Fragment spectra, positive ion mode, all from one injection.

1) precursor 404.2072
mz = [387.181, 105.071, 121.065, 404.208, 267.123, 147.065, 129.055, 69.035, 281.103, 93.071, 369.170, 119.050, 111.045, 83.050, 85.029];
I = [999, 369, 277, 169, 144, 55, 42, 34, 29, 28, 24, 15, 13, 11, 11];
Ion C22H30NO6+, likely [M+NH4]+ of C22H26O6; structure open. Observed at 0.5 min.
Peaks: 105.071 = C8H9+; 121.065 = C8H9O+; 129.055 = C6H9O3+; 147.065 = C6H11O4+; 267.123 = C14H19O5+; 387.181 = C22H27O6+ (loss of NH3); 404.208 = C22H30NO6+ (precursor)
Ranked candidates for C22H26O6 [M+NH4]+: Cc1ccc(C2OC3COC(c4ccc(C)cc4)OC3C(C(O)CO)O2)cc1: 0.47; Cc1cccc(C2OC3COC(c4cccc(C)c4)OC3C(C(O)CO)O2)c1: 0.06; Cc1ccccc1C1OC2COC(c3ccccc3C)OC2C(C(O)CO)O1: 0.05; Cc1ccc(C2OCC(C3OC(c4ccc(C)cc4)OC3C(O)CO)O2)cc1: 0.04; something else: 0.38

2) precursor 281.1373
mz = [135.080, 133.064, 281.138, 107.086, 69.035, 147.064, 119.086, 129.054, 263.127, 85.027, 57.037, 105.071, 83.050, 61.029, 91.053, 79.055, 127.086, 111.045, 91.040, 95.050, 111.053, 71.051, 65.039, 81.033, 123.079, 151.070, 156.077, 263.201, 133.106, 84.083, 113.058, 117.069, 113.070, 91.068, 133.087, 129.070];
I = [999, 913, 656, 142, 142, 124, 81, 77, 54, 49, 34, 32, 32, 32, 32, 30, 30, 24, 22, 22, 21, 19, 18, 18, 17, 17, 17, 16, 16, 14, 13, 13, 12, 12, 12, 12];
Ion formula C15H21O5+; adduct and structure open. Observed at 0.8 min.
Peaks: 107.086 = C8H11+; 119.086 = C9H11+; 129.054 = C6H9O3+; 133.064 = C9H9O+; 135.080 = C9H11O+; 147.064 = C6H11O4+; 263.127 = C15H19O4+ (loss of H2O); 281.138 = C15H21O5+ (precursor)

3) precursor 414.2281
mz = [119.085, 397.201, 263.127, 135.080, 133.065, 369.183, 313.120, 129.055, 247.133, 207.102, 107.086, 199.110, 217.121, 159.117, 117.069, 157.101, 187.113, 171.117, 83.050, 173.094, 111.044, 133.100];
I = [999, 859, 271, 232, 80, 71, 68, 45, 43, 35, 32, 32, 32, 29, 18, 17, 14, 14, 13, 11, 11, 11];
Ion formula C24H32NO5+; adduct and structure open. Observed at 0.9 min.
Peaks: 119.085 = C9H11+; 129.055 = C6H9O3+; 133.065 = C9H9O+; 135.080 = C9H11O+; 247.133 = C15H19O3+; 263.127 = C15H19O4+; 397.201 = C24H29O5+ (loss of NH3)

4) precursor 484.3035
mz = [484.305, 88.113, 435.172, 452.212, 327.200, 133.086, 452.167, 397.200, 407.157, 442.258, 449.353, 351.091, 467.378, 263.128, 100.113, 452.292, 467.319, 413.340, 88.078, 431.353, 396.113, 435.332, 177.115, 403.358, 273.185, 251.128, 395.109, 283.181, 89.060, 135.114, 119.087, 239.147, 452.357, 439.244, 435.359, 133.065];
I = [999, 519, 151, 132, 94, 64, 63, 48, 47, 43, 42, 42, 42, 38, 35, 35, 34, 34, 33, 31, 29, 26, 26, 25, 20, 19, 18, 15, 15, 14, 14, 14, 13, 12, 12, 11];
Unknown. Observed at 1.0 min.

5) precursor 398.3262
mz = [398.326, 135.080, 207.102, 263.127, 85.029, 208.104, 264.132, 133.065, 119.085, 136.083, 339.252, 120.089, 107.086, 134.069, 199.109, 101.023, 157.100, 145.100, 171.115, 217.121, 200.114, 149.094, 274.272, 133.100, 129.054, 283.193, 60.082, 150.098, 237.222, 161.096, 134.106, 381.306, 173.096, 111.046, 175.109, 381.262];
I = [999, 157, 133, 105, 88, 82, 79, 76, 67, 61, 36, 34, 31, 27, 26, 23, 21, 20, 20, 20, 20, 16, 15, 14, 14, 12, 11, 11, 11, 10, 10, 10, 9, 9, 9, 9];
Fragments are those of a acylcarnitine. Mass fits CAR 16:1, C23H43NO4, as [M+H]+. Observed at 1.1 min.
Peaks: 85.029 = C4H5O2+; 101.023 = C4H5O3+; 107.086 = C8H11+; 119.085 = C9H11+; 133.065 = C9H9O+; 135.080 = C9H11O+; 161.096 = C11H13O+; 173.096 = C12H13O+; 207.102 = C12H15O3+; 217.121 = C14H17O2+; 237.222 = C16H29O+; 339.252 = C20H35O4+ (loss of C3H9N); 398.326 = C23H44NO4+ (precursor)

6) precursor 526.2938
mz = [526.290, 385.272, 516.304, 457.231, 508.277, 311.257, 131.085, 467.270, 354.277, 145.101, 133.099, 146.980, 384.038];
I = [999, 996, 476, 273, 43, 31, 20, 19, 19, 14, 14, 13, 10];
lysophosphatidylethanolamine; LPE 22:6; C27H44NO7P; [M+H]+. Observed at 1.2 min.

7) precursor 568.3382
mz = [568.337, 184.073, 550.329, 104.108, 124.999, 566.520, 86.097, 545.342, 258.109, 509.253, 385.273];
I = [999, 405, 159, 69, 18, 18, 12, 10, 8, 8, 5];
[M+H]+ of LPC 22:6, C30H50NO7P (rule-based lipid annotation). Observed at 1.3 min.
Peaks: 104.108 = C5H14NO+; 124.999 = C2H6O4P+; 184.073 = C5H15NO4P+; 550.329 = C30H49NO6P+ (loss of H2O); 568.337 = C30H51NO7P+ (precursor)

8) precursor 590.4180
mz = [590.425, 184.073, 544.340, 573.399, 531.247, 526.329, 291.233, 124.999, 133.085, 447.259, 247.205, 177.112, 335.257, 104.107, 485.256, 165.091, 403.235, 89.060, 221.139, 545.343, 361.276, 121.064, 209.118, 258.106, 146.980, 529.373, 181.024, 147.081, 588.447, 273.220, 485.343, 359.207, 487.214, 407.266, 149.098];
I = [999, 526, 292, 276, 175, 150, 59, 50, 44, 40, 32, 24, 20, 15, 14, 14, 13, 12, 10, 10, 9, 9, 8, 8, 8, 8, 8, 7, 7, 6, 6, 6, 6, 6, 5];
Level 3: LPC 23:2 | C31H60NO7P | [M+H]+. Double-bond position and branching are not determined. Observed at 1.4 min.
Peaks: 124.999 = C2H6O4P+; 184.073 = C5H15NO4P+; 247.205 = C17H27O+; 291.233 = C19H31O2+; 590.425 = C31H61NO7P+ (precursor)

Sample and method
Run type: pooled QC
Study: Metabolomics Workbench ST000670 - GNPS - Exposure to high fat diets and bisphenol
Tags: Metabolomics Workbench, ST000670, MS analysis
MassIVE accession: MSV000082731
